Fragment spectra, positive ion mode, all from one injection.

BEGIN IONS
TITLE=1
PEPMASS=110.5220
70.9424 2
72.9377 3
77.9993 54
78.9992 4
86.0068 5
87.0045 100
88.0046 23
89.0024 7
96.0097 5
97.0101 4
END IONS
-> No annotation. Eluted at 6.3 min.

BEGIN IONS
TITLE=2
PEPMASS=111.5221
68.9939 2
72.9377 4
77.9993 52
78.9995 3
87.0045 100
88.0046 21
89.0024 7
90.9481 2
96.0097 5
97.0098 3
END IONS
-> Unassigned. Eluted at 6.2 min.

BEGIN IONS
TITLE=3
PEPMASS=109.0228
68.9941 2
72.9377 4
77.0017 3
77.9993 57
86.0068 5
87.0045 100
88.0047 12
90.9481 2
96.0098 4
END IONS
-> Not annotated. Eluted at 5.9 min.

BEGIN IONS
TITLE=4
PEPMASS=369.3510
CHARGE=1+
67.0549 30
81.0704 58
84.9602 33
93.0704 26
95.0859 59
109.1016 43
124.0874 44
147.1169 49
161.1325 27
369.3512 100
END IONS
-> Precursor ion composition C27H45+; no structure assigned. Eluted at 6.1 min.
Fragment ions: 67.0549 = C5H7+; 81.0704 = C6H9+; 93.0704 = C7H9+; 95.0859 = C7H11+; 109.1016 = C8H13+; 147.1169 = C11H15+; 161.1325 = C12H17+; 369.3512 = C27H45+ precursor

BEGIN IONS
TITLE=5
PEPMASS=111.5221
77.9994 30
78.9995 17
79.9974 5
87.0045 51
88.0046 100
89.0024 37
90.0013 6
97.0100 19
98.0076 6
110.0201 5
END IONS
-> Unknown. Eluted at 5.8 min.

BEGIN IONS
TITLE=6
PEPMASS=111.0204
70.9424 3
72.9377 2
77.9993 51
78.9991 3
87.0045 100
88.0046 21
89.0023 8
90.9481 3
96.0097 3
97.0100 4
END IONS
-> Unassigned. Eluted at 6.3 min.

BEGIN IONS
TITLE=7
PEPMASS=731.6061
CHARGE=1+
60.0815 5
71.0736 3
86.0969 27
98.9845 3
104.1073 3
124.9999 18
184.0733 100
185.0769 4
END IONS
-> Fragments are those of a sphingomyelin. Mass fits SM 36:1;O2, C41H83N2O6P, as [M+H]+. Eluted at 5.6 min.
Fragment ions: 60.0815 = C3H10N+; 86.0969 = C5H12N+; 124.9999 = C2H6O4P+; 184.0733 = C5H15NO4P+

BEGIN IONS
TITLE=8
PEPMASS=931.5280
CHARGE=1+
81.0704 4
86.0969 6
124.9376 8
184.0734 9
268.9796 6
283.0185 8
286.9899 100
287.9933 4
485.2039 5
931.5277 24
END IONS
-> Not annotated. Eluted at 5.6 min.

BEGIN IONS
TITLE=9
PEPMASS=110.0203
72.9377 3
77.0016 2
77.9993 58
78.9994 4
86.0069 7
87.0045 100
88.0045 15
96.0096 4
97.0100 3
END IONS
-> Unassigned. Eluted at 6.3 min.

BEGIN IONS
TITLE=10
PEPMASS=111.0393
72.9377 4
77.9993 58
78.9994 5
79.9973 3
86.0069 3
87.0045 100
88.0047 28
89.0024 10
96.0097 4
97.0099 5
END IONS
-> No annotation. Eluted at 6.0 min.

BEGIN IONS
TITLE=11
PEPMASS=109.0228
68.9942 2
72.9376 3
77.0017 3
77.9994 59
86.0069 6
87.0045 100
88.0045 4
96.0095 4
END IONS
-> Not annotated. Eluted at 6.1 min.

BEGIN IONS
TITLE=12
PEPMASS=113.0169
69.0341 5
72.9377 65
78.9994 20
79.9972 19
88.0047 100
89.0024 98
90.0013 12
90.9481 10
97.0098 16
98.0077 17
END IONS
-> Unknown. Eluted at 5.9 min.

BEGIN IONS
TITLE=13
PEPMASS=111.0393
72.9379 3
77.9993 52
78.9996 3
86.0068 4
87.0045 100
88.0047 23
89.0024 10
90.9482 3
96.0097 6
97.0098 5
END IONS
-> No confident match or formula. Eluted at 6.2 min.

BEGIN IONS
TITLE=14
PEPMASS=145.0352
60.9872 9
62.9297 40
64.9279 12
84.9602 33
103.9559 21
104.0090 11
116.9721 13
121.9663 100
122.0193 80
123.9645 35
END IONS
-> Unknown. Eluted at 6.6 min.

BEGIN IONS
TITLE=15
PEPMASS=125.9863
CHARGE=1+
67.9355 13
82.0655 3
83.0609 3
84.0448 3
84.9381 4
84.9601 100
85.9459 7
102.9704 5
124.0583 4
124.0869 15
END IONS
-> No confident match or formula. Eluted at 6.4 min.

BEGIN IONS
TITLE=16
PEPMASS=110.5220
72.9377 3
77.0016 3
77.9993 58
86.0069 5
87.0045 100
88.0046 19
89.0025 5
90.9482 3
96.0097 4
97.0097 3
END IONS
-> Not annotated. Eluted at 6.1 min.

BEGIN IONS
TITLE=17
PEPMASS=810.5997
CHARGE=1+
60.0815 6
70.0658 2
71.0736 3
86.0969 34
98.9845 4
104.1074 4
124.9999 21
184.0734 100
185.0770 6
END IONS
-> PC 38:4, C46H84NO8P, [M+H]+; phosphatidylcholine by its class-specific fragments. Only the total of carbons and double bonds is known. Eluted at 5.7 min.
Fragment ions: 60.0815 = C3H10N+; 86.0969 = C5H12N+; 98.9845 = H4O4P+; 124.9999 = C2H6O4P+; 184.0734 = C5H15NO4P+

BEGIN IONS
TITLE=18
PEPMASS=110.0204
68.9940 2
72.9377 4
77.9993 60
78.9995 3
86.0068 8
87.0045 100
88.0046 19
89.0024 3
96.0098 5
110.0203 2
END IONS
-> No confident match or formula. Eluted at 6.1 min.

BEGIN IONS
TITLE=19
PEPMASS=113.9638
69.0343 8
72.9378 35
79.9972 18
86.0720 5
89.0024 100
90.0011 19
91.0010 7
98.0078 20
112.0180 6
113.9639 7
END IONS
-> No annotation. Eluted at 5.8 min.

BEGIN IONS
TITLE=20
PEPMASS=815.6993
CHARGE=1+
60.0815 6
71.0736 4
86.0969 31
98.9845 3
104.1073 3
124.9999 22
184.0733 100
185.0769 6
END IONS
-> Lipid: SM 42:1;O2 (C47H95N2O6P, [M+H]+). Eluted at 5.7 min.
Fragment ions: 60.0815 = C3H10N+; 86.0969 = C5H12N+; 124.9999 = C2H6O4P+; 184.0733 = C5H15NO4P+

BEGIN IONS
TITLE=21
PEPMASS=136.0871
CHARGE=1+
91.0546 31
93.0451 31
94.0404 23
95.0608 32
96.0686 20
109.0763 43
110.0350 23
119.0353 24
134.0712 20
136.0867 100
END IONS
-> Composition C7H10N3+; not identified further. (p = 1.00). Eluted at 5.6 min.
Fragment ions: 93.0451 = C5H5N2+ (C2H5N lost); 94.0404 = C4H4N3+ (C3H6 lost); 95.0608 = C5H7N2+ (C2H3N lost); 109.0763 = C6H9N2+ (HCN lost); 136.0867 = C7H10N3+ precursor

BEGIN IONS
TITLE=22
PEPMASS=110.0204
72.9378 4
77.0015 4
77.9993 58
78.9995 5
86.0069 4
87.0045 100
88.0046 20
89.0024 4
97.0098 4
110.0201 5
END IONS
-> Unassigned. Eluted at 6.0 min.

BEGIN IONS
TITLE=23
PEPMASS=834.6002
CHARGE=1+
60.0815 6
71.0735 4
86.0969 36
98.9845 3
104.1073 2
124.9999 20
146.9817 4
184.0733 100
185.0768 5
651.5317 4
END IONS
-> [M+H]+ of PC 40:6, C48H84NO8P. (p = 0.99). Eluted at 5.6 min.
Fragment ions: 60.0815 = C3H10N+; 86.0969 = C5H12N+; 124.9999 = C2H6O4P+; 184.0733 = C5H15NO4P+

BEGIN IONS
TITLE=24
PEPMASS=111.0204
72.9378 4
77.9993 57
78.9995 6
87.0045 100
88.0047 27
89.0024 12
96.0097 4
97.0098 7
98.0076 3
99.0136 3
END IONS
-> No confident match or formula. Eluted at 5.9 min.

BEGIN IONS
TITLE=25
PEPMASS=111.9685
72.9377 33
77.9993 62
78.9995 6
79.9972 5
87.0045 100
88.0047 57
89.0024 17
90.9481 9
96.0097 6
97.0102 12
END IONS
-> No confident match or formula. Eluted at 6.2 min.

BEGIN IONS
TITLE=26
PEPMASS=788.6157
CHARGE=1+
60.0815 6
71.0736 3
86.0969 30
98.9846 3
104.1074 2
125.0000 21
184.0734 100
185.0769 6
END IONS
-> [M+H]+ of PC 36:1, C44H86NO8P (rule-based lipid annotation). Eluted at 5.6 min.
Fragment ions: 60.0815 = C3H10N+; 86.0969 = C5H12N+; 125.0000 = C2H6O4P+; 184.0734 = C5H15NO4P+

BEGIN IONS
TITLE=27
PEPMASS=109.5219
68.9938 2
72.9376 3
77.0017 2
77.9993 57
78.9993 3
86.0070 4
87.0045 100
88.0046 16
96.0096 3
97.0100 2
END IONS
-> Unassigned. Eluted at 6.3 min.

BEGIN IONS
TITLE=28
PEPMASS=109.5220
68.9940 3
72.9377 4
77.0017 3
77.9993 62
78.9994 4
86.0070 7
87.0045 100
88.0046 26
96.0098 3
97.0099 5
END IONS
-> Not annotated. Eluted at 5.9 min.

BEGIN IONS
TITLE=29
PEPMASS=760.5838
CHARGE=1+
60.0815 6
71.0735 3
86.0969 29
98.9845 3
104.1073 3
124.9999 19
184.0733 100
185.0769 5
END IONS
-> Fragments are those of a phosphatidylcholine. Mass fits PC 34:1, C42H82NO8P, as [M+H]+. Eluted at 5.7 min.
Fragment ions: 60.0815 = C3H10N+; 86.0969 = C5H12N+; 124.9999 = C2H6O4P+; 184.0733 = C5H15NO4P+

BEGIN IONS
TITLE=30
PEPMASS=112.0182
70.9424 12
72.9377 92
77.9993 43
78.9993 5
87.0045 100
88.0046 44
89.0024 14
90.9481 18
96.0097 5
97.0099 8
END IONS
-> No annotation. Eluted at 6.5 min.

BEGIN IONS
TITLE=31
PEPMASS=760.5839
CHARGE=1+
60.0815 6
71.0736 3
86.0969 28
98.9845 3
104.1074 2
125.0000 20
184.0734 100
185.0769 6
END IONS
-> PC 34:1, C42H82NO8P, [M+H]+; phosphatidylcholine by its class-specific fragments. Eluted at 5.6 min.
Fragment ions: 60.0815 = C3H10N+; 86.0969 = C5H12N+; 125.0000 = C2H6O4P+; 184.0734 = C5H15NO4P+

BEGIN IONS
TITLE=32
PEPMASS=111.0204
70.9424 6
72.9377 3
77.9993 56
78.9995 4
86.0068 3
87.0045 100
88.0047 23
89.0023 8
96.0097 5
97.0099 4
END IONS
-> No confident match or formula. Eluted at 6.5 min.

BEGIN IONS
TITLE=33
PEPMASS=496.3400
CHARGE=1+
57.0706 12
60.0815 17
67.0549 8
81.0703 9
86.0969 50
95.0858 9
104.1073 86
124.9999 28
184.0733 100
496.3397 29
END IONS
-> [M+H]+ of LPC 16:0, C24H50NO7P (rule-based lipid annotation). Eluted at 5.6 min.
Fragment ions: 57.0706 = C4H9+; 60.0815 = C3H10N+; 67.0549 = C5H7+; 81.0703 = C6H9+; 86.0969 = C5H12N+; 95.0858 = C7H11+; 104.1073 = C5H14NO+; 124.9999 = C2H6O4P+; 184.0733 = C5H15NO4P+; 496.3397 = C24H51NO7P+ precursor

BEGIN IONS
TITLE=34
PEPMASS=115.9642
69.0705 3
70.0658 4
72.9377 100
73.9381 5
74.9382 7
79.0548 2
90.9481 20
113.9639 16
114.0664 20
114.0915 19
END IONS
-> Not annotated. Eluted at 6.3 min.

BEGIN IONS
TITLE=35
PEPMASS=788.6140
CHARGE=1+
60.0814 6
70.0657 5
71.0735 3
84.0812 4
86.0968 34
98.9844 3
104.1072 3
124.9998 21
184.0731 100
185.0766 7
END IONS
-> PC 36:1, C44H86NO8P, [M+H]+; phosphatidylcholine by its class-specific fragments. Eluted at 5.8 min.
Fragment ions: 60.0814 = C3H10N+; 70.0657 = C4H8N+; 84.0812 = C5H10N+; 86.0968 = C5H12N+; 124.9998 = C2H6O4P+; 184.0731 = C5H15NO4P+

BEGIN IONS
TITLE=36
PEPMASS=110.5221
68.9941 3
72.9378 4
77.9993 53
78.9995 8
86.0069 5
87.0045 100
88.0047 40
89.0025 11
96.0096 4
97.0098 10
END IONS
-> Unassigned. Eluted at 5.9 min.

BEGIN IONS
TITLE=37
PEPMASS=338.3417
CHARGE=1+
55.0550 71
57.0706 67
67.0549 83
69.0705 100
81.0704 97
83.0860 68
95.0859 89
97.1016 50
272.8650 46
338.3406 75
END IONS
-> Tentative: FA 22:1 amide (C22H43NO, [M+H]+). Class: fatty acid amide. Eluted at 5.7 min.
Fragment ions: 55.0550 = C4H7+; 57.0706 = C4H9+; 67.0549 = C5H7+; 69.0705 = C5H9+; 81.0704 = C6H9+; 83.0860 = C6H11+; 95.0859 = C7H11+; 97.1016 = C7H13+; 338.3406 = C22H44NO+ precursor

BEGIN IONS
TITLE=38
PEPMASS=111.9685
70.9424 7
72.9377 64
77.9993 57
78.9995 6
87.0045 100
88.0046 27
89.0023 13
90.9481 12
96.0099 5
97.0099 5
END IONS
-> No annotation. Eluted at 6.4 min.

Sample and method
Organism or sample type: Mus musculus
Mass spectrometer: Q Exactive
Study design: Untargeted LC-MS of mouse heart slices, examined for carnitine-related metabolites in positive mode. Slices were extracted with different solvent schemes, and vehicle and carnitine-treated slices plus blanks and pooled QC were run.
Material: heart slices
Latitude and longitude as deposited: 35.19 N, 97.44 W
Extract: methanol-water (1:1)
Method: C8 column, positive mode, Q Exactive
Data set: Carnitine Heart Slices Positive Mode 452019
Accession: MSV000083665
